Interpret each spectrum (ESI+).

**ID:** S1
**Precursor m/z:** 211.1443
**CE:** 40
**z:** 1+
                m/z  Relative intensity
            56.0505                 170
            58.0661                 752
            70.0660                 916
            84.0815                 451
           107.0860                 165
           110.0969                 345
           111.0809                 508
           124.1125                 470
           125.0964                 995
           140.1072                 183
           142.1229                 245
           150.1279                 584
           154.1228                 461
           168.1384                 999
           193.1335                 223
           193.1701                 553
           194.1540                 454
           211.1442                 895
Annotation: Composition C11H19N2O2+; not identified further. tR 14.1 min.
Fragment ions: 56.0505 = C3H6N+ | 58.0661 = C3H8N+ | 70.0660 = C4H8N+ | 84.0815 = C5H10N+ | 107.0860 = C8H11+ | 110.0969 = C7H12N+ | 111.0809 = C7H11O+ | 124.1125 = C8H14N+ | 125.0964 = C8H13O+ | 140.1072 = C8H14NO+ | 142.1229 = C8H16NO+ | 150.1279 = C10H16N+ | 154.1228 = C9H16NO+ | 168.1384 = C10H18NO+ | 193.1335 = C11H17N2O+ | 211.1442 = C11H19N2O2+ (precursor)

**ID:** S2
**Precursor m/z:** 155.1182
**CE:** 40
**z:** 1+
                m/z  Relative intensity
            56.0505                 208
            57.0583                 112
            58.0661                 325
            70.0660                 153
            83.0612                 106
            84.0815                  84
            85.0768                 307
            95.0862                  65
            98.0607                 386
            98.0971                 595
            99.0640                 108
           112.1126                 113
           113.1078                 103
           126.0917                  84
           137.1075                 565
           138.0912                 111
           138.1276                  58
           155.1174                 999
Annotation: Composition C8H15N2O+; not identified further. tR 14.1 min.
Fragment ions: 56.0505 = C3H6N+ | 58.0661 = C3H8N+ | 70.0660 = C4H8N+ | 83.0612 = C4H7N2+ | 84.0815 = C5H10N+ | 85.0768 = C4H9N2+ | 95.0862 = C7H11+ | 98.0607 = C5H8NO+ | 98.0971 = C6H12N+ | 112.1126 = C7H14N+ | 113.1078 = C6H13N2+ | 126.0917 = C7H12NO+ | 137.1075 = C8H13N2+ | 138.0912 = C8H12NO+ | 155.1174 = C8H15N2O+ (precursor)

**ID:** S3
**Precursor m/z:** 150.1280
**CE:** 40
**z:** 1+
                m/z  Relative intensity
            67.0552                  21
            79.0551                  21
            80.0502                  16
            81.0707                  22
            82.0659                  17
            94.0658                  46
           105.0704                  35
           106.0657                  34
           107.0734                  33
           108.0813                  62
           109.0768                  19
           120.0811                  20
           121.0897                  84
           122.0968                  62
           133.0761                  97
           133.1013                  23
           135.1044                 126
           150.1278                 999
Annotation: Composition C10H16N+; not identified further. tR 14.1 min.
Fragment ions: 67.0552 = C5H7+ | 79.0551 = C6H7+ | 80.0502 = C5H6N+ | 81.0707 = C6H9+ | 82.0659 = C5H8N+ | 94.0658 = C6H8N+ | 105.0704 = C8H9+ | 106.0657 = C7H8N+ | 107.0734 = C7H9N+• | 108.0813 = C7H10N+ | 120.0811 = C8H10N+ | 121.0897 = C8H11N+• | 133.1013 = C10H13+ | 150.1278 = C10H16N+ (precursor)

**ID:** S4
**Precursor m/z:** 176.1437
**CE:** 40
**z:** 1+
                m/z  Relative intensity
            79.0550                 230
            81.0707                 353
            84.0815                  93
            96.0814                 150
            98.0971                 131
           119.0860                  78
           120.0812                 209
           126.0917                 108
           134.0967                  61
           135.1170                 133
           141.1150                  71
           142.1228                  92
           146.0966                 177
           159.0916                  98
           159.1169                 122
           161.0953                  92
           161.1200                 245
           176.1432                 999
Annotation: Composition C12H18N+; not identified further. tR 14.1 min.
Fragment ions: 79.0550 = C6H7+ | 81.0707 = C6H9+ | 84.0815 = C5H10N+ | 96.0814 = C6H10N+ | 98.0971 = C6H12N+ | 119.0860 = C9H11+ | 120.0812 = C8H10N+ | 135.1170 = C10H15+ | 146.0966 = C10H12N+ | 159.1169 = C12H15+ | 161.1200 = C11H15N+• | 176.1432 = C12H18N+ (precursor)

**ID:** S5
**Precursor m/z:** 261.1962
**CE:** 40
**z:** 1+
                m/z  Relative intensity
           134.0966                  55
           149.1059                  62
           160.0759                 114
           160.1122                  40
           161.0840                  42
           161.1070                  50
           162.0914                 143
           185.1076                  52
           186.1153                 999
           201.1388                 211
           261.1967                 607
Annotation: Composition C16H25N2O+; not identified further. This ion alone may not settle the call. tR 14.1 min.
Fragment ions: 160.0759 = C10H10NO+ | 160.1122 = C11H14N+ | 162.0914 = C10H12NO+ | 186.1153 = C12H14N2+• | 201.1388 = C13H17N2+ | 261.1967 = C16H25N2O+ (precursor)

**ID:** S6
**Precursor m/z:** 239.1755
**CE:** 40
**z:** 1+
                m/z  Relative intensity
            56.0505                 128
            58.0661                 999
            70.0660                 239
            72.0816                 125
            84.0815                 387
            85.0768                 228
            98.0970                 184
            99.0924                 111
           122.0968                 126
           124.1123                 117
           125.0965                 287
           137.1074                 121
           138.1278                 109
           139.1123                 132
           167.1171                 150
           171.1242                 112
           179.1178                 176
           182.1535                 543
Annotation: Composition C13H23N2O2+; not identified further. This ion alone may not settle the call. tR 14.0 min.
Fragment ions: 56.0505 = C3H6N+ | 58.0661 = C3H8N+ | 70.0660 = C4H8N+ | 72.0816 = C4H10N+ | 84.0815 = C5H10N+ | 85.0768 = C4H9N2+ | 98.0970 = C6H12N+ | 99.0924 = C5H11N2+ | 124.1123 = C8H14N+ | 125.0965 = C8H13O+ | 137.1074 = C8H13N2+ | 138.1278 = C9H16N+ | 139.1123 = C9H15O+

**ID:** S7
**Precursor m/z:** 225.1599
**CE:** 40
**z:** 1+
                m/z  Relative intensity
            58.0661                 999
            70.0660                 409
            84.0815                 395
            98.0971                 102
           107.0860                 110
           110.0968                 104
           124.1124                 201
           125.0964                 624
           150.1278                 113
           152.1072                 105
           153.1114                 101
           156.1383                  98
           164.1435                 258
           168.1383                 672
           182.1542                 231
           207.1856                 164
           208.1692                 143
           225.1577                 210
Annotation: Composition C12H21N2O2+; not identified further. This ion alone may not settle the call. tR 14.1 min.
Fragment ions: 58.0661 = C3H8N+ | 70.0660 = C4H8N+ | 84.0815 = C5H10N+ | 98.0971 = C6H12N+ | 107.0860 = C8H11+ | 110.0968 = C7H12N+ | 124.1124 = C8H14N+ | 125.0964 = C8H13O+ | 150.1278 = C10H16N+ | 152.1072 = C9H14NO+ | 156.1383 = C9H18NO+ | 164.1435 = C11H18N+ | 168.1383 = C10H18NO+ | 182.1542 = C11H20NO+

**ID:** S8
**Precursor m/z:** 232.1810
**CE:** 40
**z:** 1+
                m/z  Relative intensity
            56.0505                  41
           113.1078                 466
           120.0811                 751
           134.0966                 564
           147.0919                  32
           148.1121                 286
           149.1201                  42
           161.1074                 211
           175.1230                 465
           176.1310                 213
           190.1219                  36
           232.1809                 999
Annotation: Composition C14H22N3+; not identified further. This ion alone may not settle the call. tR 14.1 min.
Fragment ions: 56.0505 = C3H6N+ | 113.1078 = C6H13N2+ | 120.0811 = C8H10N+ | 147.0919 = C9H11N2+ | 148.1121 = C10H14N+ | 161.1074 = C10H13N2+ | 175.1230 = C11H15N2+ | 176.1310 = C11H16N2+• | 232.1809 = C14H22N3+ (precursor)

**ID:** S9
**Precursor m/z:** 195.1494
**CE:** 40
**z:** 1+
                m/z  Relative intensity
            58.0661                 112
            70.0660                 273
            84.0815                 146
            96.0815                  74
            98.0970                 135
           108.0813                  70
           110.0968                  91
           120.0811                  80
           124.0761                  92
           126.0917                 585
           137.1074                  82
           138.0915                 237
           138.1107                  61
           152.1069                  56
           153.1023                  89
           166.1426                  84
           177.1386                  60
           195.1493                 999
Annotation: Composition C11H19N2O+; not identified further. tR 14.1 min.
Fragment ions: 58.0661 = C3H8N+ | 70.0660 = C4H8N+ | 84.0815 = C5H10N+ | 96.0815 = C6H10N+ | 98.0970 = C6H12N+ | 108.0813 = C7H10N+ | 110.0968 = C7H12N+ | 120.0811 = C8H10N+ | 124.0761 = C7H10NO+ | 126.0917 = C7H12NO+ | 137.1074 = C8H13N2+ | 138.0915 = C8H12NO+ | 152.1069 = C9H14NO+ | 153.1023 = C8H13N2O+ | 195.1493 = C11H19N2O+ (precursor)

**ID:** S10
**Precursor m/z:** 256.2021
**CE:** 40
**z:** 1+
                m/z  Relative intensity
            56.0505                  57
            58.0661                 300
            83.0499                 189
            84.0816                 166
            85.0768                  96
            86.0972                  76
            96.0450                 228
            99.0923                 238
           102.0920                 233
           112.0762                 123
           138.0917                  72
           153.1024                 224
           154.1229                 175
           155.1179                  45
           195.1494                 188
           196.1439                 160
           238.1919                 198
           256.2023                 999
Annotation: Formula only (level 4): C13H25N3O2, [M+H]+. tR 14.1 min.
Fragment ions: 56.0505 = C3H6N+ | 58.0661 = C3H8N+ | 83.0499 = C5H7O+ | 84.0816 = C5H10N+ | 85.0768 = C4H9N2+ | 86.0972 = C5H12N+ | 96.0450 = C5H6NO+ | 99.0923 = C5H11N2+ | 102.0920 = C5H12NO+ | 112.0762 = C6H10NO+ | 138.0917 = C8H12NO+ | 153.1024 = C8H13N2O+ | 154.1229 = C9H16NO+ | 155.1179 = C8H15N2O+ | 195.1494 = C11H19N2O+ | 238.1919 = C13H24N3O+ | 256.2023 = C13H26N3O2+ (precursor)

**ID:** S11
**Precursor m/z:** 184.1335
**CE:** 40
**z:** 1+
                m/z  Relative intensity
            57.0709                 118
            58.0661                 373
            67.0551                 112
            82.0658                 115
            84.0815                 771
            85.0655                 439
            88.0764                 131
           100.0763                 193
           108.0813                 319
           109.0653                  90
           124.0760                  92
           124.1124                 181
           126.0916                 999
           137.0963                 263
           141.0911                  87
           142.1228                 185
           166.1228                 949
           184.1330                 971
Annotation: Composition C10H18NO2+; not identified further. tR 14.1 min.
Fragment ions: 57.0709 = C4H9+ | 58.0661 = C3H8N+ | 67.0551 = C5H7+ | 82.0658 = C5H8N+ | 84.0815 = C5H10N+ | 85.0655 = C5H9O+ | 88.0764 = C4H10NO+ | 100.0763 = C5H10NO+ | 108.0813 = C7H10N+ | 109.0653 = C7H9O+ | 124.0760 = C7H10NO+ | 124.1124 = C8H14N+ | 126.0916 = C7H12NO+ | 137.0963 = C9H13O+ | 141.0911 = C8H13O2+ | 142.1228 = C8H16NO+ | 166.1228 = C10H16NO+ | 184.1330 = C10H18NO2+ (precursor)

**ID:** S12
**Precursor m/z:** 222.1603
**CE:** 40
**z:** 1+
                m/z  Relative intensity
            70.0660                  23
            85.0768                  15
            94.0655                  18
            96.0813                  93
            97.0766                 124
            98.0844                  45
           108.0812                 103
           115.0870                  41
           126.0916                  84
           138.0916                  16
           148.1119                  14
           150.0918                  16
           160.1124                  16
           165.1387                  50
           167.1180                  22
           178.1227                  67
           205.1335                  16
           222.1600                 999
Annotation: Tentative composition C12H20N3O+. tR 14.1 min.
Fragment ions: 70.0660 = C4H8N+ | 85.0768 = C4H9N2+ | 94.0655 = C6H8N+ | 96.0813 = C6H10N+ | 97.0766 = C5H9N2+ | 108.0812 = C7H10N+ | 115.0870 = C5H11N2O+ | 126.0916 = C7H12NO+ | 138.0916 = C8H12NO+ | 150.0918 = C9H12NO+ | 160.1124 = C11H14N+ | 165.1387 = C10H17N2+ | 167.1180 = C9H15N2O+ | 178.1227 = C11H16NO+ | 222.1600 = C12H20N3O+ (precursor)

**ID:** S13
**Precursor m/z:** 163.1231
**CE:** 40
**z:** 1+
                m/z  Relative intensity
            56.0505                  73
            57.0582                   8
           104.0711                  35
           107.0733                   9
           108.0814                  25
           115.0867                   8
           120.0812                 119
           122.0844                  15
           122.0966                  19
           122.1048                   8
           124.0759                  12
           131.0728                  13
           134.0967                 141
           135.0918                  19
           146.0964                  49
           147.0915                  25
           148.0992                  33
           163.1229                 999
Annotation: Composition C10H15N2+; not identified further. tR 14.1 min.
Fragment ions: 56.0505 = C3H6N+ | 108.0814 = C7H10N+ | 120.0812 = C8H10N+ | 146.0964 = C10H12N+ | 147.0915 = C9H11N2+ | 163.1229 = C10H15N2+ (precursor)

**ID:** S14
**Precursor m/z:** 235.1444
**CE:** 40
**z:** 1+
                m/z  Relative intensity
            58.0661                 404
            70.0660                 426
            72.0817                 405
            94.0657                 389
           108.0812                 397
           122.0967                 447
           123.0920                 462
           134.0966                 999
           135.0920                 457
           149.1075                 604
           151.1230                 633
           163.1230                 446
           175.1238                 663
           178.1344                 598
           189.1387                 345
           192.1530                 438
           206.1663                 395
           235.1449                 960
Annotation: Composition C13H19N2O2+; not identified further. This ion alone may not settle the call. tR 14.1 min.
Fragment ions: 58.0661 = C3H8N+ | 70.0660 = C4H8N+ | 72.0817 = C4H10N+ | 94.0657 = C6H8N+ | 108.0812 = C7H10N+ | 123.0920 = C7H11N2+ | 149.1075 = C9H13N2+ | 151.1230 = C9H15N2+ | 163.1230 = C10H15N2+ | 175.1238 = C11H15N2+ | 189.1387 = C12H17N2+ | 235.1449 = C13H19N2O2+ (precursor)

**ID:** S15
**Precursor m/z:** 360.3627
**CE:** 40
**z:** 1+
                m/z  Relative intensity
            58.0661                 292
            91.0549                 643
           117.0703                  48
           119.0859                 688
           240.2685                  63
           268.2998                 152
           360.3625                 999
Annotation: Ion C25H46N+, likely [M]+ of C25H46N; structure open. Class: Benzene and substituted derivatives. tR 14.1 min.
Candidates for C25H46N [M]+, with the chance of each: 0.49 (4-ethylphenyl)methyl-dimethyl-tetradecylazanium, CCCCCCCCCCCCCC[N+](C)(C)Cc1ccc(CC)cc1 | 0.13 Cetalkonium, CCCCCCCCCCCCCCCC[N+](C)(C)Cc1ccccc1 | 0.38 not listed
Fragment ions: 58.0661 = C3H8N+ | 91.0549 = C7H7+ | 117.0703 = C9H9+ | 119.0859 = C9H11+ | 360.3625 = C25H46N+ (precursor)

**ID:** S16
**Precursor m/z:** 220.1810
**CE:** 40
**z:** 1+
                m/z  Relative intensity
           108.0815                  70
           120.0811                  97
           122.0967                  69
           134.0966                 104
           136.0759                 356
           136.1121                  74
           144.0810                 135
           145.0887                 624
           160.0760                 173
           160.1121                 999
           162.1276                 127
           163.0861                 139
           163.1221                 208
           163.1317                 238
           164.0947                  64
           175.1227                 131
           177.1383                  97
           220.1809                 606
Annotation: Composition C13H22N3+; not identified further. This ion alone may not settle the call. tR 14.1 min.
Fragment ions: 108.0815 = C7H10N+ | 120.0811 = C8H10N+ | 136.1121 = C9H14N+ | 145.0887 = C10H11N+• | 160.1121 = C11H14N+ | 220.1809 = C13H22N3+ (precursor)

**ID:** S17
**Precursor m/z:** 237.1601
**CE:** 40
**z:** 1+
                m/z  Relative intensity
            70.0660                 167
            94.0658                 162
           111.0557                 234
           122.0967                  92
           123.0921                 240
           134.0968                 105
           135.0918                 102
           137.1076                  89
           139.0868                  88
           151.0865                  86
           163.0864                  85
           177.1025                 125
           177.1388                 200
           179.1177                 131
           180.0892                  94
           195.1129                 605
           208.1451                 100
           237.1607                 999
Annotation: Composition C13H21N2O2+; not identified further. This ion alone may not settle the call. tR 14.1 min.
Fragment ions: 70.0660 = C4H8N+ | 94.0658 = C6H8N+ | 111.0557 = C5H7N2O+ | 123.0921 = C7H11N2+ | 137.1076 = C8H13N2+ | 139.0868 = C7H11N2O+ | 151.0865 = C8H11N2O+ | 177.1025 = C10H13N2O+ | 177.1388 = C11H17N2+ | 195.1129 = C10H15N2O2+ | 237.1607 = C13H21N2O2+ (precursor)

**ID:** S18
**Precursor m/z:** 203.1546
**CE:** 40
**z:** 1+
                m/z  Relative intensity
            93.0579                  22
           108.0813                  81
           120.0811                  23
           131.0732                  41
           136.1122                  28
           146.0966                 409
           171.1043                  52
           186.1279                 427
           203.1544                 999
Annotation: Composition C13H19N2+; not identified further. tR 14.1 min.
Fragment ions: 108.0813 = C7H10N+ | 120.0811 = C8H10N+ | 136.1122 = C9H14N+ | 146.0966 = C10H12N+ | 171.1043 = C12H13N+• | 186.1279 = C13H16N+ | 203.1544 = C13H19N2+ (precursor)

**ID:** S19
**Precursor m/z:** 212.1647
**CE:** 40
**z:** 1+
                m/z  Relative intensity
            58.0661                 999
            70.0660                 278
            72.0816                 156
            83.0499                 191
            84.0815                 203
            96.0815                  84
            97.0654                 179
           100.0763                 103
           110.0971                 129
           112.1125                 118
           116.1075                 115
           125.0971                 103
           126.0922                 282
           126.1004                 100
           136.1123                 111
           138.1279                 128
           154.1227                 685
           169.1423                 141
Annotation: Composition C12H22NO2+; not identified further. tR 14.1 min.
Fragment ions: 58.0661 = C3H8N+ | 70.0660 = C4H8N+ | 72.0816 = C4H10N+ | 83.0499 = C5H7O+ | 84.0815 = C5H10N+ | 96.0815 = C6H10N+ | 97.0654 = C6H9O+ | 100.0763 = C5H10NO+ | 110.0971 = C7H12N+ | 112.1125 = C7H14N+ | 116.1075 = C6H14NO+ | 125.0971 = C8H13O+ | 126.0922 = C7H12NO+ | 136.1123 = C9H14N+ | 138.1279 = C9H16N+ | 154.1227 = C9H16NO+

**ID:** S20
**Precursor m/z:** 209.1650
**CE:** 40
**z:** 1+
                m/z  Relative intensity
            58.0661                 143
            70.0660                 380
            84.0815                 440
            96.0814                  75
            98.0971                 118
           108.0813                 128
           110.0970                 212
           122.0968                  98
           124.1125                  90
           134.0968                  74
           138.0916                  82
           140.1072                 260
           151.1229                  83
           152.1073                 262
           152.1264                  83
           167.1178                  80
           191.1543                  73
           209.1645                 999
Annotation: Ion C12H21N2O+, likely [M+H]+ of C12H20N2O; structure open. tR 14.1 min.
Fragment ions: 58.0661 = C3H8N+ | 70.0660 = C4H8N+ | 84.0815 = C5H10N+ | 96.0814 = C6H10N+ | 98.0971 = C6H12N+ | 108.0813 = C7H10N+ | 110.0970 = C7H12N+ | 124.1125 = C8H14N+ | 138.0916 = C8H12NO+ | 140.1072 = C8H14NO+ | 151.1229 = C9H15N2+ | 152.1073 = C9H14NO+ | 191.1543 = C12H19N2+ | 209.1645 = C12H21N2O+ (precursor)

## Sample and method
Organism or sample type: Mus musculus
Instrument: Thermo Q Exactive Plus Orbitrap
Study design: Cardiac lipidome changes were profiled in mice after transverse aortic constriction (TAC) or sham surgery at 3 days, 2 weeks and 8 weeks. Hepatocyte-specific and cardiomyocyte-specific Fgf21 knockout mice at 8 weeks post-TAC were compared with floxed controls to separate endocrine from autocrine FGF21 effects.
Run details: treatment: sham surgery (control); material: heart; method: positive ion mode, reversed phase C18; genotype: Fgf21 floxed control (wild type); time: 8 weeks post-surgery
Dataset: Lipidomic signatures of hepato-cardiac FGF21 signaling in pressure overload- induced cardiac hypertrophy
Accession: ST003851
